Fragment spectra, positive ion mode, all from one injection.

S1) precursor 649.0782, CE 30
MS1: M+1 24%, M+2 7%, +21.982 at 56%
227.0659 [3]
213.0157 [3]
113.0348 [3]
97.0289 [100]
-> The ion is C18H27N4O18P2+. Likely class: Pyrimidine nucleotides. Elutes at 670 s.
Structure candidates for C9H13N2O9P [2M+H]+, most likely first: 0.30 Uridine monophosphate, O=c1nc(O)ccn1C1OC(COP(=O)(O)O)C(O)C1O; 0.03 O=c1cc[nH]c(=O)n1C1OC(CO)C(O)C1OP(=O)(O)O; 0.67 other

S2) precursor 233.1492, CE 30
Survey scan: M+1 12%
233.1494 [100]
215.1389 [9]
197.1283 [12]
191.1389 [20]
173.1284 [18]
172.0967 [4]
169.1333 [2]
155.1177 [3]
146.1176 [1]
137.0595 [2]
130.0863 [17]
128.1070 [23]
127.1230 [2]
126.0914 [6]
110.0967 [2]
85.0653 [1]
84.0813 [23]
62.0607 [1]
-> Level 3: related to the [M+H]+ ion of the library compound, CCCNCCCCC(NC(C)=O)C(=O)O, with +O -CH2 (+1.9793 Da). (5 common, 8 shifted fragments) Formula C10H20N2O4, [M+H]+. Elutes at 671 s.

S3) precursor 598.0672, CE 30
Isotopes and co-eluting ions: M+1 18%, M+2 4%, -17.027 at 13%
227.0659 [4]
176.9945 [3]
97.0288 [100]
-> The ion is C15H26N3O18P2+. Likely class: Pyrimidine nucleotides. Elutes at 672 s.

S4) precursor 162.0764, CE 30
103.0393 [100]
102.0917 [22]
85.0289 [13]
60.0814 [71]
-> The ion is C6H12NO4+. Elutes at 674 s.
Structure candidates for C6H11NO4 [M+H]+, most likely first: 0.05 3-aminoadipic acid, NC(CCC(=O)O)CC(=O)O; 0.04 Aminoadipate, NC(CCCC(=O)O)C(=O)O; 0.04 6-amino-4-hydroxy-6-oxohexanoic acid, NC(=O)CC(O)CCC(=O)O; 0.87 other

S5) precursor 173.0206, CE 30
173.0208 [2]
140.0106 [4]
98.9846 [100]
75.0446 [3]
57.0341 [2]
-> The ion is C3H10O6P+. Possibly formed in the source. Elutes at 677 s.

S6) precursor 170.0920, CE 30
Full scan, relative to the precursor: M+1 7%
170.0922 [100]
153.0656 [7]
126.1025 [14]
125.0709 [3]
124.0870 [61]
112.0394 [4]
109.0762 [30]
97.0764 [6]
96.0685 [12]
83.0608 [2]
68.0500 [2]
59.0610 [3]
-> 3-methylhistidine, C7H11N3O2, [M+H]+, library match (level 2). SMILES Cn1cncc1CC(N)C(=O)O. Class: Organic acids and derivatives > Carboxylic acids and derivatives. Elutes at 680 s.

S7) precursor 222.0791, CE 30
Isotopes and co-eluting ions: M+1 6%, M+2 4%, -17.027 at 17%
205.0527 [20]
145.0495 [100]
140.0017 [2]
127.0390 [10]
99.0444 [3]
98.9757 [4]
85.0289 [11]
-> Best formula C8H15NO4S as [M+H]+; not identified further. Elutes at 687 s.

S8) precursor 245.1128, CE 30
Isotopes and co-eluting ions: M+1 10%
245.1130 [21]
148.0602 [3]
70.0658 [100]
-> Likely formula C10H16N2O5 ([M+H]+, ion C10H17N2O5+). Elutes at 696 s.
Structure candidates for C10H16N2O5 [M+H]+, most likely first: 0.46 Prolylglutamic acid, O=C(O)CCC(NC(=O)C1CCCN1)C(=O)O; 0.54 other

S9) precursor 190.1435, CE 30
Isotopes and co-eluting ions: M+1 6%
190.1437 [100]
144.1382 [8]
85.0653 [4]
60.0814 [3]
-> The ion is C9H20NO3+. Elutes at 699 s.

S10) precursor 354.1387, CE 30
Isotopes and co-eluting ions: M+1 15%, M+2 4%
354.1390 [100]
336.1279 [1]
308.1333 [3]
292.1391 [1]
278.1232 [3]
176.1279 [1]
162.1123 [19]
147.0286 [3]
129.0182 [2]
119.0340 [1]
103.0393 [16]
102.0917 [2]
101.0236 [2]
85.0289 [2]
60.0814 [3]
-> Likely formula C13H23NO10 ([M+H]+, ion C13H24NO10+). Elutes at 700 s.
Structure candidates for C13H23NO10 [M+H]+, most likely first: 0.17 C[N+](C)(C)CC(CC(=O)[O-])OC(=O)C(O)C(O)C(O)C(O)C(=O)O (in silico); 0.83 other

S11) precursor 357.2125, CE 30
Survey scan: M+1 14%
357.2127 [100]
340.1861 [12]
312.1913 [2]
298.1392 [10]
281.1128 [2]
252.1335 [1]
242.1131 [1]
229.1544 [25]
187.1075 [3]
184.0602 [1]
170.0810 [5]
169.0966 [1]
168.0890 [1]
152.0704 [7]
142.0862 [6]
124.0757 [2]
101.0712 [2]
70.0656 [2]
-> Tentative composition C16H29N4O5+. Elutes at 700 s.

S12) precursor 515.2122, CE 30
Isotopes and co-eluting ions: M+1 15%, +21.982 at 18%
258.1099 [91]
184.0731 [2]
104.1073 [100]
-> The ion is C16H41N2O12P2+. Likely class: Glycerophospholipids. Elutes at 701 s.

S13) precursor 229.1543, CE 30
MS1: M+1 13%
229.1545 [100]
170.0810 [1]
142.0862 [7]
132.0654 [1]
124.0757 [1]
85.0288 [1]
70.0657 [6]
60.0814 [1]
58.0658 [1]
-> The ion is C11H21N2O3+. Elutes at 704 s.
Structure candidates for C11H20N2O3 [M]+, most likely first: 0.30 Tmap, CC(C(=O)N1CCCC1C(=O)[O-])[N+](C)(C)C; 0.70 other

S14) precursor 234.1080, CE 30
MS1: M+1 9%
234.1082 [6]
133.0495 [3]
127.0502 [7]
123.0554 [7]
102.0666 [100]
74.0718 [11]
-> Likely formula C8H15N3O5 ([M+H]+, ion C8H16N3O5+). Elutes at 711 s.

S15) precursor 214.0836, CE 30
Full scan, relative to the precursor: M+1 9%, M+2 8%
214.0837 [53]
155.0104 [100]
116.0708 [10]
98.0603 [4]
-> The ion is C8H17KNO3+. Another ion of the same compound would help confirm this. Elutes at 725 s.

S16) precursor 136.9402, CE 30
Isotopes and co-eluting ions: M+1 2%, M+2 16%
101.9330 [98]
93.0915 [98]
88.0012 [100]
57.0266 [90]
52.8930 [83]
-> Unassigned. Elutes at 726 s.

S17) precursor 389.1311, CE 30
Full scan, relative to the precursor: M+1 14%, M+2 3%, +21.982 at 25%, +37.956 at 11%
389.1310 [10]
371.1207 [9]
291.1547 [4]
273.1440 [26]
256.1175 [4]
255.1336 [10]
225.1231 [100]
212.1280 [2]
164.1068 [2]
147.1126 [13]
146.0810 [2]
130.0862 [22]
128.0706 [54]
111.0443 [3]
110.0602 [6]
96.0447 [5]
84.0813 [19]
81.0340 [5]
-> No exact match. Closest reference: fructosyl-lysine, NC(CCCCNCC(=O)C(O)C(O)C(O)CO)C(=O)O ([M+H]+ 309.1656), shifted by +79.9663 (+HO3P). 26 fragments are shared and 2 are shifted. Ion C12H26N2O10P+, neutral C12H25N2O10P. The formula is firmer than the structure. Elutes at 741 s.

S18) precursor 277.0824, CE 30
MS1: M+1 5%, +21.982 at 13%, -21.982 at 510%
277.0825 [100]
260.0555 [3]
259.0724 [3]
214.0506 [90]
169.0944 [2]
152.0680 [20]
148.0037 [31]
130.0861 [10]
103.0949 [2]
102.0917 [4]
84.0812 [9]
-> Likely formula C8H18N2O5S ([M+Na]+, ion C8H18N2NaO5S+). Likely class: Carboxylic acids and derivatives. Another ion of the same compound would help confirm this. Elutes at 750 s.

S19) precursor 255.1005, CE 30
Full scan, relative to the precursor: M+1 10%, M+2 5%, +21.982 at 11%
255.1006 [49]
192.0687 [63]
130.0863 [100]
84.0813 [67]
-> Likely formula C8H18N2O5S ([M+H]+, ion C8H19N2O5S+). Likely class: Carboxylic acids and derivatives. Elutes at 752 s.
Structure candidates for C8H18N2O5S [M+H]+, most likely first: 0.23 NC(CCCCNCCS(=O)(=O)O)C(=O)O (in silico); 0.77 other

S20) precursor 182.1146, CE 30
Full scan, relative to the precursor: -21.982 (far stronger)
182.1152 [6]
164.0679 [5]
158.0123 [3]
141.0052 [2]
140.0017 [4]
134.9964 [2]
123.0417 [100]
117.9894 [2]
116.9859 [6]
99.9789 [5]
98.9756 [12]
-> The ion is C8H17NNaO2+. Another ion of the same compound would help confirm this. Elutes at 752 s.

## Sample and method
Species: Mus musculus
Instrument: Thermo Q Exactive HF-X Orbitrap
Sample metadata: genotype: hepatic Pptc7 knockout; method: HILIC positive mode; treatment: fasting 18 h; material: Liver; extract: acetonitrile/methanol/water 4/4/2
Project: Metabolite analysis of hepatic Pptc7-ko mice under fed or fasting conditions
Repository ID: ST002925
